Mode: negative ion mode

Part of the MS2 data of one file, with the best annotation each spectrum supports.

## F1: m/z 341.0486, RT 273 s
- 108.0218 / 53 C6H4O2-•
- 155.9888 / 6 C6H4O3S-•
- 156.9966 / 8 C6H5O3S-
- 202.0788 / 8
- 285.0591 / 10 C16H13O3S- loss of C2O2
- 313.0543 / 10 C17H13O4S- loss of CO
- 341.0489 / 100 C18H13O5S- (precursor)
Result: The ion is C18H13O5S-.

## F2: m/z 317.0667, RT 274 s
- 79.0553 / 6 C6H7-
- 81.0346 / 5 C5H5O-
- 105.0346 / 8 C7H5O-
- 123.0452 / 45 C7H7O2-
- 149.0245 / 19 C8H5O3-
- 167.0350 / 100 C8H7O4-
- 202.0788 / 10
Result: [M-H]- of C16H14O7: Cc1cc(O)cc(O)c1C(=O)Oc1cc(O)cc(C)c1C(=O)O, or an isomer much like it.
Chance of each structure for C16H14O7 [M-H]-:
- 0.30 Lecanoric Acid, Cc1cc(OC(=O)c2c(C)cc(O)cc2O)cc(O)c1C(=O)O
- 0.08 Cc1cc(O)cc(O)c1C(=O)Oc1cc(O)cc(C)c1C(=O)O
- 0.62 none of these

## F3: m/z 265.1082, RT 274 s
- 122.0375 / 4
- 123.0451 / 5 C7H7O2-
- 149.0243 / 5 C8H5O3-
- 150.0324 / 6
- 167.0350 / 16 C8H7O4- loss of C6H10O
- 178.0271 / 23 C9H6O4-•
- 196.0378 / 100 C9H8O5-•
- 202.0788 / 10
Result: The ion is C14H17O5-.

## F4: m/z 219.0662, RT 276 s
- 131.0864 / 12 C10H11- loss of C2O4
- 133.0656 / 7 C9H9O- loss of C3H2O3
- 157.0655 / 19 C11H9O- loss of CH2O3
- 159.0448 / 11 C10H7O2- loss of C2H4O2
- 175.0761 / 52 C11H11O2- loss of CO2
- 201.0554 / 60 C12H9O3- loss of H2O
- 202.0788 / 11
- 219.0659 / 100 C12H11O4- (precursor)
Result: The ion is C12H11O4-.

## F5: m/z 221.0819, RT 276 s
- 80.9653 / 13
- 108.0218 / 6 C6H4O2-•
- 121.0296 / 24 C7H5O2-
- 159.0817 / 8 C11H11O- loss of CH2O3
- 165.0557 / 8 C9H9O3- loss of C3H4O
- 175.0757 / 5 C11H11O2- loss of CH2O2
- 177.0922 / 45 C11H13O2- loss of CO2
- 202.0788 / 27
- 203.0708 / 37 C12H11O3- loss of H2O
- 221.0821 / 100 C12H13O4- (precursor)
Result: The ion is C12H13O4-.

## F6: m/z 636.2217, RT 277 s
- 78.9590 / 44 O3P-
- 171.0063 / 96 C3H8O6P-
- 202.0788 / 18
- 389.0512 / 21
- 458.1218 / 81 C19H25NO10P-
- 504.1877 / 18
- 549.1405 / 74 C25H28NO11P-•
- 573.2582 / 21
- 618.2109 / 28 C30H37NO11P- loss of H2O
- 636.2197 / 100 C30H39NO12P- (precursor)
Result: Best formula C30H40NO12P as [M-H]-; not identified further.

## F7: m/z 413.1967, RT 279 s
- 123.0452 / 9 C7H7O2-
- 202.0788 / 4
- 371.1860 / 29 C22H27O5- loss of C2H2O
- 413.1966 / 100 C24H29O6- (precursor)
Result: Likely formula C24H30O6 ([M-H]-, ion C24H29O6-).
Chance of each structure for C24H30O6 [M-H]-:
- 0.13 Estriol triacetate, CC(=O)Oc1ccc2c(c1)CCC1C2CCC2(C)C1CC(OC(C)=O)C2OC(C)=O
- 0.87 none of these

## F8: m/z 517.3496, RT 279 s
- 74.0248 / 100 C2H4NO2-
- 130.0510 / 41 C5H8NO3-
- 202.0788 / 8
- 258.1711 / 77 C13H24NO4-
- 471.1666 / 4
Result: The ion is C26H49N2O8-. Class: Carboxylic acids and derivatives.

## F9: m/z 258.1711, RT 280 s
- 74.0247 / 98 C2H4NO2-
- 116.0353 / 73 C4H6NO3-
- 130.0509 / 28 C5H8NO3-
- 202.0788 / 19
- 258.1710 / 100 C13H24NO4- (precursor)
Result: Likely formula C13H25NO4 ([M-H]-, ion C13H24NO4-). Class: Carboxylic acids and derivatives.
Chance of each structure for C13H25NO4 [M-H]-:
- 0.11 3-hydroxyundecanoyl glycine, CCCCCCCCC(O)CC(=O)NCC(=O)O (in silico)
- 0.89 none of these

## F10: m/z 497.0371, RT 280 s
- 95.0140 / 14 C5H3O2-
- 108.0218 / 19 C6H4O2-•
- 123.0089 / 85
- 190.0509 / 18
- 314.0673 / 12
- 325.0543 / 47 C18H13O4S-
- 340.0411 / 14 C18H12O5S-•
- 358.0569 / 14
- 389.0160 / 35 C18H13O6S2-
- 497.0374 / 100 C24H17O8S2- (precursor)
Result: Likely formula C24H18O8S2 ([M-H]-, ion C24H17O8S2-). Class: Benzene and substituted derivatives.
Chance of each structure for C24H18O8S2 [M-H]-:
- 0.10 O=S(=O)(c1ccc(-c2ccc(S(=O)(=O)c3cc(O)ccc3O)cc2)cc1)c1cc(O)ccc1O
- 0.06 O=S(=O)(c1ccc(O)cc1)c1ccc(Oc2ccc(S(=O)(=O)c3ccc(O)c(O)c3)cc2)cc1 (in silico)
- 0.84 none of these

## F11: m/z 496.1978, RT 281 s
- 123.0089 / 38
- 190.0509 / 23 C10H8NO3-
- 202.0788 / 10
- 314.0672 / 54 C16H12NO6-
- 325.0542 / 14
- 340.0412 / 7
- 358.0568 / 39 C17H12NO8-
- 389.0160 / 15
- 427.1273 / 85 C22H21NO8-•
- 496.1978 / 100 C27H30NO8- (precursor)
Result: Likely formula C25H27NO6 ([M+CH3COO]-, ion C27H30NO8-). Another ion of the same compound would help confirm this.

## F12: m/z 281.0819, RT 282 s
- 91.0553 / 12 C7H7-
- 96.9601 / 16
- 115.0554 / 100 C9H7-
- 191.0866 / 41 C15H11- loss of C2H2O4
- 193.1023 / 97 C15H13- loss of C2O4
- 202.0788 / 19
- 237.0920 / 81 C16H13O2- loss of CO2
Result: Likely formula C17H14O4 ([M-H]-, ion C17H13O4-).
Chance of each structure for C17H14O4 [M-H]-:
- 0.08 O=C(O)C(Cc1ccccc1)=C(C(=O)O)c1ccccc1 (in silico)
- 0.06 O=C(O)c1ccc(C2CC2c2ccccc2)c(C(=O)O)c1
- 0.04 2,2-diphenylcyclopropane-1,1-dicarboxylic acid, O=C(O)C1(C(=O)O)CC1(c1ccccc1)c1ccccc1
- 0.04 2,3-diphenylcyclopropane-1,1-dicarboxylic acid, O=C(O)C1(C(=O)O)C(c2ccccc2)C1c1ccccc1
- 0.78 none of these

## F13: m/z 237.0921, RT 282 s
- 91.0553 / 11 C7H7-
- 115.0553 / 63 C9H7-
- 191.0865 / 25 C15H11- loss of CH2O2
- 193.1021 / 90 C15H13- loss of CO2
- 202.0788 / 9
- 237.0920 / 100 C16H13O2- (precursor)
Result: The ion is C16H13O2-.

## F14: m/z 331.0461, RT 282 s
- 181.0506 / 7
- 202.0788 / 4
- 271.0253 / 4
- 299.0199 / 35
- 316.0226 / 6 C15H8O8-•
- 331.0464 / 100 C16H11O8- (precursor)
Result: The ion is C16H11O8-.

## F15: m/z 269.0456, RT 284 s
- 202.0788 / 5
- 225.0558 / 100 C14H9O3- loss of CO2
- 269.0450 / 10 C15H9O5- (precursor)
Result: Likely formula C15H10O5 ([M-H]-, ion C15H9O5-).
Chance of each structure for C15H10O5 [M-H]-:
- 0.14 Rheinanthrone, O=C(O)c1cc(O)c2c(c1)Cc1cccc(O)c1C2=O
- 0.86 none of these

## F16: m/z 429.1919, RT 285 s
- 202.0788 / 7
- 297.1863 / 11 C20H25O2-
- 325.1812 / 7 C21H25O3-
- 357.2073 / 100 C22H29O4- loss of C2O3
- 429.1917 / 27 C24H29O7- (precursor)
Result: Likely formula C24H30O7 ([M-H]-, ion C24H29O7-).

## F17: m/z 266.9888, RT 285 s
- 79.9574 / 7
- 108.0218 / 55 C6H4O2-•
- 155.9888 / 8 C6H4O3S-•
- 202.0788 / 4
- 266.9891 / 100 C12H8ClO3S- (precursor)
Result: Likely formula C12H9ClO3S ([M-H]-, ion C12H8ClO3S-). Class: Benzene and substituted derivatives.
Chance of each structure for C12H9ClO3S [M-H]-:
- 0.16 4-(4-chlorophenyl)sulfonylphenol, O=S(=O)(c1ccc(O)cc1)c1ccc(Cl)cc1
- 0.04 2-(4-chlorophenyl)sulfonylphenol, O=S(=O)(c1ccc(Cl)cc1)c1ccccc1O (in silico)
- 0.80 none of these

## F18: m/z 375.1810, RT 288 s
- 176.0479 / 32 C10H8O3-•
- 177.0556 / 20 C10H9O3-
- 202.0788 / 22
- 208.0741 / 18 C11H12O4-•
- 299.1652 / 87 C19H23O3- loss of C2H4O3
- 343.1548 / 100 C20H23O5- loss of CH4O
- 375.1812 / 33 C21H27O6- (precursor)
Result: Likely formula C21H28O6 ([M-H]-, ion C21H27O6-).

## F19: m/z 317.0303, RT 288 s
- 243.0298 / 21 C13H7O5- loss of C2H2O3
- 271.0248 / 31
- 299.0197 / 48
- 317.0302 / 100 C15H9O8- (precursor)
Result: The ion is C15H9O8-.

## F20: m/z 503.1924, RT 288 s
- 73.0295 / 37 C3H5O2-
- 117.0195 / 100 C4H5O4-
- 202.0788 / 46
- 203.0833 / 8
- 269.1902 / 7 C19H25O-
- 313.1812 / 63 C20H25O3-
- 357.1711 / 7 C21H25O5-
- 369.2098 / 11
- 413.1962 / 13 C24H29O6- loss of C2H2O4
- 457.1867 / 63 C25H29O8- loss of CH2O2
Result: The ion is C26H31O10-.

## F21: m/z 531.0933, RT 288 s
- 72.9932 / 68 C2HO3-
- 245.0458 / 38 C13H9O5-
- 393.0619 / 93 C21H13O8-
- 418.1902 / 42
- 487.1040 / 49 C27H19O9- loss of CO2
- 531.0931 / 100 C28H19O11- (precursor)
Result: The ion is C28H19O11-.

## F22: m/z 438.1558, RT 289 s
- 175.0276 / 17 C9H5NO3-•
- 175.0767 / 39 C11H11O2-
- 202.0512 / 32 C11H8NO3-
- 347.1166 / 13 C21H17NO4-•
- 351.1118 / 12 C20H17NO5-•
- 362.1404 / 25 C22H20NO4- loss of C2H4O3
- 366.1351 / 27 C21H20NO5- loss of C3H4O2
- 379.1434 / 58 C22H21NO5-•
- 394.1665 / 100 C23H24NO5- loss of CO2
- 438.1562 / 25 C24H24NO7- (precursor)
Result: Likely formula C24H25NO7 ([M-H]-, ion C24H24NO7-).

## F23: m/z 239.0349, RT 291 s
- 167.0501 / 3 C12H7O- loss of C2O3
- 182.0373 / 3
- 183.0451 / 76 C12H7O2- loss of C2O2
- 202.0788 / 3
- 211.0400 / 50 C13H7O3- loss of CO
- 215.0347 / 3
- 227.0348 / 5
- 229.0505 / 6
- 239.0350 / 100 C14H7O4- (precursor)
Result: Likely formula C14H8O4 ([M-H]-, ion C14H7O4-).
Chance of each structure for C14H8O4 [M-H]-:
- 0.12 danthron, O=C1c2cccc(O)c2C(=O)c2c(O)cccc21
- 0.08 1,4-dihydroxyanthraquinone, O=C1c2ccccc2C(=O)c2c(O)ccc(O)c21
- 0.05 1,5-dihydroxyanthraquinone, O=C1c2cccc(O)c2C(=O)c2cccc(O)c21
- 0.04 Alizarin, O=C1c2ccccc2C(=O)c2c1ccc(O)c2O
- 0.71 none of these

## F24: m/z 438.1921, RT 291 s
- 123.0089 / 16
- 175.0277 / 61 C9H5NO3-•
- 176.0355 / 31 C9H6NO3-
- 202.0512 / 19 C11H8NO3-
- 256.0621 / 15 C14H10NO4-
- 257.0458 / 34 C14H9O5-
- 282.0412 / 23 C15H8NO5-
- 300.0518 / 75 C15H10NO6-
- 369.1221 / 100 C20H19NO6-•
- 394.1663 / 24 C23H24NO5- loss of C2H4O
Result: The ion is C25H28NO6-.

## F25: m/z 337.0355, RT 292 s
- 202.0788 / 5
- 237.0556 / 5 C15H9O3- loss of C3O4
- 265.0505 / 7 C16H9O4- loss of C2O3
- 281.0454 / 7 C16H9O5- loss of C2O2
- 293.0456 / 12 C17H9O5- loss of CO2
- 309.0403 / 20 C17H9O6- loss of CO
- 337.0355 / 100 C18H9O7- (precursor)
Result: Likely formula C18H10O7 ([M-H]-, ion C18H9O7-).
Chance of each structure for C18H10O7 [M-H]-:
- 0.20 2,7,8-trihydroxy-3-(4-hydroxyphenyl)dibenzofuran-1,4-dione, O=C1C(c2ccc(O)cc2)=C(O)C(=O)c2c1oc1cc(O)c(O)cc21
- 0.09 Cc1cc(=O)c2c(O)cc3c(c2o1)C(=O)c1cc(O)cc(O)c1C3=O
- 0.07 7,8-dihydroxy-4-(7-hydroxy-2-oxochromen-3-yl)chromen-2-one, O=c1cc(-c2cc3ccc(O)cc3oc2=O)c2ccc(O)c(O)c2o1
- 0.06 Saintopin, O=C1c2cc(O)cc(O)c2C(=O)c2c1cc1cc(O)cc(O)c1c2O
- 0.58 none of these

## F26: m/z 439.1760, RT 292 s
- 202.0788 / 8
- 293.1546 / 12 C20H21O2-
- 351.1964 / 66 C23H27O3- loss of C2O4
- 369.2074 / 8
- 395.1863 / 34 C24H27O5- loss of CO2
- 439.1761 / 100 C25H27O7- (precursor)
Result: Likely formula C25H28O7 ([M-H]-, ion C25H27O7-).
Chance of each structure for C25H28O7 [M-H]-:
- 0.26 CCCCCc1c2c(cc(O)c1C(=O)O)OC(=O)c1c(cc(C)cc1C(=O)CCCC)O2
- 0.74 none of these

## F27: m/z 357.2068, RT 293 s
- 202.0788 / 6
- 239.1442 / 3 C17H19O-
- 281.1911 / 4 C20H25O- loss of C2H4O3
- 297.1859 / 14 C20H25O2- loss of C2H4O2
- 325.1806 / 9 C21H25O3- loss of CH4O
- 357.2068 / 100 C22H29O4- (precursor)
Result: The ion is C22H29O4-.

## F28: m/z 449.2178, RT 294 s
- 59.0140 / 14 C2H3O2-
- 75.0088 / 4 C2H3O3-
- 87.0089 / 17 C3H3O3-
- 202.0788 / 8
- 329.1760 / 4 C20H25O4-
- 357.1718 / 3 C21H25O5- loss of C3H8O3
- 389.1968 / 6 C22H29O6- loss of C2H4O2
- 431.2072 / 5 C24H31O7- loss of H2O
- 449.2184 / 100 C24H33O8- (precursor)
Result: The ion is C24H33O8-.

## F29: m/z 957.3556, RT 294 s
- 455.1710 / 2
- 491.1479 / 2
- 501.1767 / 100 C26H29O10-
- 502.1800 / 29
- 503.1824 / 6
- 518.1669 / 22 C40H22O-•
- 519.1702 / 6
- 911.3497 / 3
- 912.3529 / 2
- 957.3556 / 37 C51H57O18- (precursor)
Result: The ion is C51H57O18-. Another ion of the same compound would help confirm this.

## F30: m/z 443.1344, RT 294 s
- 202.0788 / 8
- 309.1497 / 5 C20H21O3-
- 397.1290 / 100 C22H21O7- loss of CH2O2
- 443.1338 / 9 C23H23O9- (precursor)
Result: The ion is C23H23O9-.

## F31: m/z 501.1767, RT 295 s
- 117.0197 / 6 C4H5O4-
- 161.0978 / 5 C11H13O-
- 189.1287 / 5 C13H17O-
- 202.0788 / 83
- 203.0826 / 15
- 311.1662 / 6 C20H23O3-
- 355.1563 / 11
- 367.1916 / 25 C23H27O4-
- 411.1809 / 32 C24H27O6- loss of C2H2O4
- 455.1711 / 100 C25H27O8- loss of CH2O2
Result: The ion is C26H29O10-.

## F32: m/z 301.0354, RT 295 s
- 202.0788 / 3
- 217.0506 / 4 C12H9O4- loss of C3O3
- 229.0504 / 6 C13H9O4- loss of C2O3
- 258.0170 / 4
- 273.0403 / 9 C14H9O6- loss of CO
- 301.0353 / 100 C15H9O7- (precursor)
Result: The ion is C15H9O7-.

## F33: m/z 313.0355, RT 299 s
- 202.0273 / 7 C11H6O4-•
- 226.0271 / 8
- 285.0406 / 16 C15H9O6- loss of CO
- 313.0354 / 100 C16H9O7- (precursor)
Result: The ion is C16H9O7-.

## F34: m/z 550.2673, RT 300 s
- 61.9884 / 4
- 172.0404 / 5 C10H6NO2-
- 179.1188 / 8 C10H15N2O-
- 202.0788 / 4
- 253.1667 / 5 C12H21N4O2-
- 271.1776 / 5 C12H23N4O3-
- 377.2190 / 9 C19H29N4O4-
- 419.2291 / 4 C21H31N4O5-
- 444.2249 / 3 C22H30N5O5-
- 550.2673 / 100 C29H36N5O6- (precursor)
Result: The ion is C29H36N5O6-.

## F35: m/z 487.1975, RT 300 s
- 202.0788 / 11
- 395.1853 / 8 C24H27O5- loss of C2H4O4
- 441.1918 / 100 C25H29O7- loss of CH2O2
- 442.1956 / 5
Result: The ion is C26H31O9-.

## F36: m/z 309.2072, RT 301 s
- 115.0402 / 13 C5H7O3-
- 173.0821 / 24 C8H13O4-
- 291.1969 / 15 C18H27O3- loss of H2O
- 309.2078 / 100 C18H29O4- (precursor)
Result: Likely formula C18H30O4 ([M-H]-, ion C18H29O4-).

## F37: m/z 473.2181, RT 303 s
- 59.0139 / 5 C2H3O2-
- 75.0087 / 7 C2H3O3-
- 202.0788 / 8
- 293.1908 / 9 C21H25O-
- 399.1802 / 5 C23H27O6- loss of C3H6O2
- 404.1738 / 24
- 413.1967 / 10 C24H29O6- loss of C2H4O2
- 431.2071 / 100 C24H31O7- loss of C2H2O
- 445.2227 / 8 C25H33O7- loss of CO
- 473.2176 / 94 C26H33O8- (precursor)
Result: The ion is C26H33O8-.

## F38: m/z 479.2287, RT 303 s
- 75.0088 / 25 C2H3O3-
- 202.0788 / 9
- 287.2012 / 9 C19H27O2-
- 315.1965 / 19 C20H27O3-
- 391.2122 / 17 C22H31O6- loss of C3H4O3
- 433.2229 / 100 C24H33O7- loss of CH2O2
- 479.2321 / 9 C25H35O9- (precursor)
Result: The ion is C25H35O9-. Class: Prenol lipids.
